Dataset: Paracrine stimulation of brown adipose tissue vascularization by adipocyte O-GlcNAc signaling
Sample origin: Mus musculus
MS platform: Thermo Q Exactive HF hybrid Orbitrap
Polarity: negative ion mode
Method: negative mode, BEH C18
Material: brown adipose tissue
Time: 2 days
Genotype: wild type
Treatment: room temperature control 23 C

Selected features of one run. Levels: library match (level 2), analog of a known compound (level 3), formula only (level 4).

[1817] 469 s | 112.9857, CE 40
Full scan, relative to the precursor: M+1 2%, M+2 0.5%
68.9957 : 100 <CF3- (loss of CO2)>
73.0567 : 19
78.9827 : 17
81.0461 : 17
81.0492 : 19
82.0865 : 15
84.9907 : 25 <CF3O- (loss of CO)>
103.9837 : 18
ID: C2F3O2-; most likely C2HF3O2 as [M-H]-. No structure assigned.
Candidates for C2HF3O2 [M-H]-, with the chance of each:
  Trifluoroacetic acid, O=C(O)C(F)(F)F 0.46
  2,2-difluoro-2-hydroxyacetyl fluoride, O=C(F)C(O)(F)F 0.21
  something else 0.33

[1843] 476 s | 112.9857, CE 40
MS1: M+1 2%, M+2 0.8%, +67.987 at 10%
50.0775 : 18
50.9484 : 18
68.9956 : 100 <CF3- (loss of CO2)>
ID: C2F3O2-; most likely C2HF3O2 as [M-H]-. No structure assigned.
Candidates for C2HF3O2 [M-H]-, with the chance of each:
  Trifluoroacetic acid, O=C(O)C(F)(F)F 0.48
  2,2-difluoro-2-hydroxyacetyl fluoride, O=C(F)C(O)(F)F 0.11
  difluoromethyl carbonofluoridate, O=C(F)OC(F)F 0.04
  something else 0.37

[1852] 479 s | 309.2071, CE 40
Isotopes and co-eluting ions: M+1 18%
80.0268 : 9
83.0503 : 19 <C5H7O->
84.0216 : 9
125.0975 : 5 <C8H13O->
127.1128 : 5 <C8H15O->
137.0973 : 43 <C9H13O->
139.1132 : 11 <C9H15O->
155.1080 : 35 <C9H15O2->
171.1028 : 53 <C9H15O3->
193.1233 : 19 <C12H17O2->
209.1185 : 10 <C12H17O3->
247.2059 : 10 <C17H27O- (loss of CH2O3)>
291.1964 : 100 <C18H27O3- (loss of H2O)>
309.2067 : 90 <C18H29O4- (precursor)>
ID: Composition C18H29O4-; not identified further.

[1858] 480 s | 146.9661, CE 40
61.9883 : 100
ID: No confident match or formula.

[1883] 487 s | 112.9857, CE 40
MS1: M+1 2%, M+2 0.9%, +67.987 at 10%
68.9957 : 100 <CF3- (loss of CO2)>
84.9907 : 16 <CF3O- (loss of CO)>
103.0643 : 9
109.1028 : 10
ID: C2F3O2-; most likely C2HF3O2 as [M-H]-. No structure assigned.
Candidates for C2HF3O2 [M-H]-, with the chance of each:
  Trifluoroacetic acid, O=C(O)C(F)(F)F 0.39
  2,2-difluoro-2-hydroxyacetyl fluoride, O=C(F)C(O)(F)F 0.19
  something else 0.42

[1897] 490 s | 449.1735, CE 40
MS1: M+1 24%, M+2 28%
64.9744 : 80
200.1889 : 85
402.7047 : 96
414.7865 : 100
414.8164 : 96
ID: No annotation.

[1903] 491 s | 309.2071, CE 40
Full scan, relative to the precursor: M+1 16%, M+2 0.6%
83.0502 : 14 <C5H7O->
125.0972 : 9 <C8H13O->
137.0972 : 15 <C9H13O->
139.1130 : 13 <C9H15O->
155.1078 : 17 <C9H15O2->
163.1129 : 7 <C11H15O->
165.1285 : 8 <C11H17O->
167.1080 : 7 <C10H15O2->
171.1028 : 16 <C9H15O3->
193.1235 : 8 <C12H17O2->
209.1183 : 39 <C12H17O3->
247.2068 : 12 <C17H27O- (loss of CH2O3)>
291.1964 : 100 <C18H27O3- (loss of H2O)>
309.2071 : 60 <C18H29O4- (precursor)>
ID: Composition C18H29O4-; not identified further.

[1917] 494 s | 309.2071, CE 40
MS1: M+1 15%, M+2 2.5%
76.0564 : 9
113.0977 : 10 <C7H13O->
135.9788 : 8
139.1128 : 8 <C9H15O->
155.1078 : 10 <C9H15O2->
157.0192 : 9
165.1285 : 9 <C11H17O->
171.1028 : 11 <C9H15O3->
181.1232 : 9 <C11H17O2->
186.2055 : 8
209.1180 : 44 <C12H17O3->
247.2070 : 18 <C17H27O- (loss of CH2O3)>
291.1964 : 100 <C18H27O3- (loss of H2O)>
309.2076 : 55 <C18H29O4- (precursor)>
ID: Composition C18H29O4-; not identified further.

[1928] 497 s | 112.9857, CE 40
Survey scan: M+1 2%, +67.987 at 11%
68.9957 : 100 <CF3- (loss of CO2)>
84.9906 : 15 <CF3O- (loss of CO)>
96.1187 : 17
ID: C2F3O2-; most likely C2HF3O2 as [M-H]-. No structure assigned. Class: Carboxylic acids and derivatives.
Candidates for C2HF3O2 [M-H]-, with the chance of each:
  Trifluoroacetic acid, O=C(O)C(F)(F)F 0.39
  2,2-difluoro-2-hydroxyacetyl fluoride, O=C(F)C(O)(F)F 0.18
  difluoromethyl carbonofluoridate, O=C(F)OC(F)F 0.03
  something else 0.40

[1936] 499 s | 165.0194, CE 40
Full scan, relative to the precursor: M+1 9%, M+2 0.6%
81.0480 : 3
121.0296 : 100 <C7H5O2- (loss of CO2)>
133.1723 : 4
136.9325 : 12
165.0195 : 9 <C8H5O4- (precursor)>
ID: C8H5O4-; most likely C8H6O4 as [M-H]-. No structure assigned.
Candidates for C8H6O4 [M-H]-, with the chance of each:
  Terephthalic acid, O=C(O)c1ccc(C(=O)O)cc1 0.32
  something else 0.68

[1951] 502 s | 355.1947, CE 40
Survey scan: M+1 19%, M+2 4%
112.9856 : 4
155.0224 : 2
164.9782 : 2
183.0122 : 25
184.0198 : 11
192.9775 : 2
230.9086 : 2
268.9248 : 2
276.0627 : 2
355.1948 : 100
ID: Not annotated.

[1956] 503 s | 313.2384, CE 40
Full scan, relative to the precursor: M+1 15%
54.0024 : 1
59.9987 : 1
84.8698 : 1
125.0971 : 3 <C8H13O->
127.1130 : 7 <C8H15O->
155.1078 : 3 <C9H15O2->
165.0919 : 2 <C10H13O2->
171.1029 : 6 <C9H15O3->
199.0979 : 4 <C10H15O4->
201.1131 : 37 <C10H17O4->
256.0313 : 1
277.2174 : 5 <C18H29O2- (loss of 2 H2O)>
295.2279 : 5 <C18H31O3- (loss of H2O)>
313.2383 : 100 <C18H33O4- (precursor)>
ID: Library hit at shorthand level: FA 18:1;O2 | C18H34O4 | [M-H]-. The places of the oxygens and of any double bond are not determined.
